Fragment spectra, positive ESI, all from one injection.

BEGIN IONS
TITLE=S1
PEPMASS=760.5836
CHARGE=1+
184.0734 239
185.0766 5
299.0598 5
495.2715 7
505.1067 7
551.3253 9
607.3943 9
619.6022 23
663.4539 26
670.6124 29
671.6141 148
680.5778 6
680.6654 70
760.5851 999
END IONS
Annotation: PC 34:1, C42H82NO8P, [M+H]+; phosphatidylcholine by its class-specific fragments. RT 514 s.
Assigned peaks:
- 184.0734 C5H15NO4P+
- 619.6022 C41H79O3+
- 760.5851 precursor

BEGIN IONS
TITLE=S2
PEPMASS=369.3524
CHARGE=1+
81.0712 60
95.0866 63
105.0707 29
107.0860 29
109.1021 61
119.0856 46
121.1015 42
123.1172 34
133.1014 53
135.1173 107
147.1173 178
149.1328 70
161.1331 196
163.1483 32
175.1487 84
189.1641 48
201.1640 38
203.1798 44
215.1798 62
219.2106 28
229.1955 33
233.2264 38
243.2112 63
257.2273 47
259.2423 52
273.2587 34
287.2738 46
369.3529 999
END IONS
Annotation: Ion formula C27H45+; adduct and structure open. Likely class: Steroids and steroid derivatives. RT 646 s.
Assigned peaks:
- 95.0866 C7H11+
- 105.0707 C8H9+
- 107.0860 C8H11+
- 109.1021 C8H13+
- 119.0856 C9H11+
- 121.1015 C9H13+
- 123.1172 C9H15+
- 133.1014 C10H13+
- 135.1173 C10H15+
- 147.1173 C11H15+
- 149.1328 C11H17+
- 161.1331 C12H17+
- 163.1483 C12H19+
- 175.1487 C13H19+
- 189.1641 C14H21+
- 201.1640 C15H21+
- 203.1798 C15H23+
- 215.1798 C16H23+
- 219.2106 C16H27+
- 229.1955 C17H25+
- 233.2264 C17H29+
- 243.2112 C18H27+
- 257.2273 C19H29+
- 259.2423 C19H31+
- 273.2587 C20H33+ (C7H12 lost)
- 287.2738 C21H35+ (C6H10 lost)
- 369.3529 precursor

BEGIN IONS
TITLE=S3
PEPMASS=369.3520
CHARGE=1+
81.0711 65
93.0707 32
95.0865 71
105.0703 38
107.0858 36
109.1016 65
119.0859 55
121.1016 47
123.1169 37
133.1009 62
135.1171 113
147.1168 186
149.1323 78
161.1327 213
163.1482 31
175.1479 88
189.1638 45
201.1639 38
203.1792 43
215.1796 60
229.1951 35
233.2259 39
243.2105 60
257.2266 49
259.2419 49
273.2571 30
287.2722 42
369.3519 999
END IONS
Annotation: Ion formula C27H45+; adduct and structure open. Likely class: Steroids and steroid derivatives. Possibly formed in the source. RT 658 s.
Assigned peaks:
- 93.0707 C7H9+
- 95.0865 C7H11+
- 105.0703 C8H9+
- 107.0858 C8H11+
- 109.1016 C8H13+
- 119.0859 C9H11+
- 121.1016 C9H13+
- 123.1169 C9H15+
- 133.1009 C10H13+
- 135.1171 C10H15+
- 147.1168 C11H15+
- 149.1323 C11H17+
- 161.1327 C12H17+
- 163.1482 C12H19+
- 175.1479 C13H19+
- 189.1638 C14H21+
- 201.1639 C15H21+
- 203.1792 C15H23+
- 215.1796 C16H23+
- 229.1951 C17H25+
- 233.2259 C17H29+
- 243.2105 C18H27+
- 257.2266 C19H29+
- 259.2419 C19H31+
- 273.2571 C20H33+ (C7H12 lost)
- 287.2722 C21H35+ (C6H10 lost)
- 369.3519 precursor

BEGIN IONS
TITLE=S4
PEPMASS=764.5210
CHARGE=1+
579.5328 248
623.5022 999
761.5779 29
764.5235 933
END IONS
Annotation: phosphatidylethanolamine; PE 38:6; C43H74NO8P; [M+H]+. RT 381 s.
Assigned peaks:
- 579.5328 C37H71O4+
- 764.5235 precursor

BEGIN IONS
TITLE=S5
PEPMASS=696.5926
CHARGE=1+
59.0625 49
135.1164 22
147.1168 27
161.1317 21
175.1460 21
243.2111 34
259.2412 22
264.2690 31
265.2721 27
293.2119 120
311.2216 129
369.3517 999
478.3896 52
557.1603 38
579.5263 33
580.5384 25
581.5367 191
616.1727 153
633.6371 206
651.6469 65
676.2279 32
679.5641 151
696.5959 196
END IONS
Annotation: Ion C45H78NO4+, likely [M+NH4]+ of C45H74O4; structure open. Likely class: Steroids and steroid derivatives. RT 534 s.
Assigned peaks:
- 293.2119 C18H29O3+
- 311.2216 C18H31O4+
- 369.3517 C27H45+
- 478.3896 C29H52NO4+
- 679.5641 C45H75O4+ (NH3 lost)
- 696.5959 precursor

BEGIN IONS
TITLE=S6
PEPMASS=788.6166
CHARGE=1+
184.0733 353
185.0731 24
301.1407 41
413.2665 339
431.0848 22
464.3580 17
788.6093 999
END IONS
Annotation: Fragments are those of a phosphatidylcholine. Mass fits PC 36:1, C44H86NO8P, as [M+H]+. RT 692 s.
Assigned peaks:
- 184.0733 C5H15NO4P+
- 301.1407 C11H26O7P+
- 413.2665 C19H42O7P+
- 788.6093 precursor

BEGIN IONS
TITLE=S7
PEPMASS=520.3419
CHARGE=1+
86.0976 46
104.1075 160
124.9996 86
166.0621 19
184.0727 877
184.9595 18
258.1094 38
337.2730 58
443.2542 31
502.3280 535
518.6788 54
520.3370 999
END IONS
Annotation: Lipid: LPC 18:2 (C26H50NO7P, [M+H]+). RT 78 s.
Assigned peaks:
- 104.1075 C5H14NO+
- 124.9996 C2H6O4P+
- 184.0727 C5H15NO4P+
- 258.1094 C8H21NO6P+
- 337.2730 C21H37O3+
- 502.3280 C26H49NO6P+ (H2O lost)
- 520.3370 precursor

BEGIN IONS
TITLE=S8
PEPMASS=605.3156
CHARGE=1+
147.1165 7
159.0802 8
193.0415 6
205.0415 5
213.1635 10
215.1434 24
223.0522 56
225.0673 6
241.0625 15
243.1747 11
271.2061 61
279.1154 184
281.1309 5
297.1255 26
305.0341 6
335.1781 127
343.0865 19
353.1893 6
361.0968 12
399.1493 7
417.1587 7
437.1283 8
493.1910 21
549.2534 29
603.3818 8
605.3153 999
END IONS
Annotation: Neutral formula C33H50O6P2 ([M+H]+); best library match Bis (2,4-di-tert-butylphenyl) pentaerythritol diphosphite, SMILES CC(C)(C)c1ccc(OP2OCC3(CO2)COP(Oc2ccc(C(C)(C)C)cc2C(C)(C)C)OC3)c(C(C)(C)C)c1. RT 438 s.
Assigned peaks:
- 159.0802 C11H11O+
- 213.1635 C16H21+
- 215.1434 C15H19O+
- 223.0522 C11H12O3P+
- 243.1747 C17H23O+
- 271.2061 C19H27O+
- 279.1154 C15H20O3P+
- 335.1781 C19H28O3P+
- 605.3153 precursor

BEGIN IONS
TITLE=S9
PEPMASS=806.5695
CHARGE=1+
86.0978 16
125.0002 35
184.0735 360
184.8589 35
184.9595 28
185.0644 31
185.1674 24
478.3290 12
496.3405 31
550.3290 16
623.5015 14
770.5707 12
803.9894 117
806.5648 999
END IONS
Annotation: phosphatidylcholine; PC 38:6; C46H80NO8P; [M+H]+. Sum composition; the individual chains are not resolved. RT 370 s.
Assigned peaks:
- 125.0002 C2H6O4P+
- 184.0735 C5H15NO4P+
- 550.3290 C30H49NO6P+
- 806.5648 precursor

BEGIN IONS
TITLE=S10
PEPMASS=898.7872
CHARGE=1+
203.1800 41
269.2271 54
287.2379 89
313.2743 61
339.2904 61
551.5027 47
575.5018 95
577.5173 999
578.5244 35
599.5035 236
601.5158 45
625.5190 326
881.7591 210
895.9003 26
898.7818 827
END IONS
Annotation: triacylglycerol; TG 54:5; C57H100O6; [M+NH4]+. RT 626 s.
Assigned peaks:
- 203.1800 C15H23+
- 269.2271 C20H29+
- 287.2379 C20H31O+
- 313.2743 C19H37O3+
- 339.2904 C21H39O3+
- 551.5027 C35H67O4+
- 575.5018 C37H67O4+
- 577.5173 C37H69O4+
- 599.5035 C39H67O4+
- 625.5190 C41H69O4+
- 881.7591 C57H101O6+ (NH3 lost)
- 898.7818 precursor

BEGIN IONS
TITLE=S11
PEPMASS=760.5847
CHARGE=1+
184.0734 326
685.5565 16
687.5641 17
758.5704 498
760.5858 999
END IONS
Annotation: Lipid: PC 34:1 (C42H82NO8P, [M+H]+). RT 571 s.
Assigned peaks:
- 184.0734 C5H15NO4P+
- 760.5858 precursor

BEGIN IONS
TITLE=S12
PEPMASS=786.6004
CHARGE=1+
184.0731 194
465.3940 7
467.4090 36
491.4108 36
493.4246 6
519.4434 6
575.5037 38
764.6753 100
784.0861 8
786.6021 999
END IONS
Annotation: PC 36:2, C44H84NO8P, [M+H]+; phosphatidylcholine by its class-specific fragments. RT 578 s.
Assigned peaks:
- 184.0731 C5H15NO4P+
- 467.4090 C29H55O4+
- 491.4108 C31H55O4+
- 575.5037 C37H67O4+
- 786.6021 precursor

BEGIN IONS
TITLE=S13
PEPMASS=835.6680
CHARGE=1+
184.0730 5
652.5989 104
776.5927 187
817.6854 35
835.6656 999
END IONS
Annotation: [M+Na]+ of SM 42:2;O2, C47H93N2O6P. RT 470 s.
Assigned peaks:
- 776.5927 C44H84NNaO6P+ (C3H9N lost)
- 835.6656 precursor

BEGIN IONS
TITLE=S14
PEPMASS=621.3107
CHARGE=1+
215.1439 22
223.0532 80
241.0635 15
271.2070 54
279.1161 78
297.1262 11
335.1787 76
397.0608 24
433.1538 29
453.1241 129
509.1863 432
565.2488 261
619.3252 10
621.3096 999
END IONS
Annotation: Ion C33H51O7P2+, likely [M+H]+ of C33H50O7P2; structure open. Likely class: Benzene and substituted derivatives. RT 282 s.
Assigned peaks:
- 215.1439 C15H19O+
- 223.0532 C11H12O3P+
- 271.2070 C19H27O+
- 397.0608 C17H19O7P2+
- 433.1538 C19H31O7P2+
- 453.1241 C21H27O7P2+
- 509.1863 C25H35O7P2+
- 565.2488 C29H43O7P2+ (C4H8 lost)
- 621.3096 precursor
Candidates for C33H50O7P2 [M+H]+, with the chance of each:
- 30% CC(C)(C)c1ccc(OP2OCC3(CO2)COP(=O)(Oc2ccc(C(C)(C)C)cc2C(C)(C)C)OC3)c(C(C)(C)C)c1
- 4% CC(C)(C)c1ccc(OP2(=O)OCC3(CO2)COP(=O)(c2ccc(C(C)(C)C)cc2C(C)(C)C)OC3)c(C(C)(C)C)c1 (in silico)
- 66% none of these

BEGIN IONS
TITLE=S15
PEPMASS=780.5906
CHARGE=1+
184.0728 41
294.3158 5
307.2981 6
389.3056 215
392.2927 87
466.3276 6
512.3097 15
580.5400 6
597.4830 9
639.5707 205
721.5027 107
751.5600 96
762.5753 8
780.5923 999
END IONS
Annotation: Ion formula C45H83NO7P+; adduct and structure open. Likely class: Glycerophospholipids. RT 462 s.
Assigned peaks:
- 184.0728 C5H15NO4P+
- 389.3056 C25H41O3+
- 392.2927 C20H43NO4P+
- 597.4830 C32H70O7P+
- 639.5707 C43H75O3+
- 780.5923 precursor

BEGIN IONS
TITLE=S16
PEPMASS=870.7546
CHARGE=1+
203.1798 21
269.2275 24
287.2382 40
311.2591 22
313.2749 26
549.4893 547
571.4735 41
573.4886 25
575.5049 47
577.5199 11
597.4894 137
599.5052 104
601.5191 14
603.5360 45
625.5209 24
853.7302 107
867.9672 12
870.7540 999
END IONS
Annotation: Lipid: TG 52:5 (C55H96O6, [M+NH4]+). RT 611 s.
Assigned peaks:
- 269.2275 C20H29+
- 287.2382 C20H31O+
- 313.2749 C19H37O3+
- 549.4893 C35H65O4+
- 571.4735 C37H63O4+
- 573.4886 C37H65O4+
- 575.5049 C37H67O4+
- 597.4894 C39H65O4+
- 599.5052 C39H67O4+
- 603.5360 C39H71O4+
- 625.5209 C41H69O4+
- 853.7302 C55H97O6+ (NH3 lost)
- 870.7540 precursor

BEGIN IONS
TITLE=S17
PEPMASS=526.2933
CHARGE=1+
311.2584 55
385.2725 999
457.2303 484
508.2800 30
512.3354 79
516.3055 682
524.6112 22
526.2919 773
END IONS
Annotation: LPE 22:6, C27H44NO7P, [M+H]+; lysophosphatidylethanolamine by its class-specific fragments. Double-bond position and branching are not determined. RT 71 s.
Assigned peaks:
- 311.2584 C19H35O3+
- 526.2919 precursor

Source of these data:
Source: Mus musculus
Preparation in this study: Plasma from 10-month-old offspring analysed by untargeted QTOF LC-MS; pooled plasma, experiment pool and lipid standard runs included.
Study design: Mouse dams were fed control, Mediterranean or Western high-fat diets, with or without bisphenol A, before and during pregnancy and lactation. Offspring were weaned onto control diet and their plasma was profiled by untargeted LC-MS at 10 months. The study asks whether prenatal diet affects metabolic programming.
Time: 10 months
Material: plasma
Treatment: maternal control diet plus BPA
Study: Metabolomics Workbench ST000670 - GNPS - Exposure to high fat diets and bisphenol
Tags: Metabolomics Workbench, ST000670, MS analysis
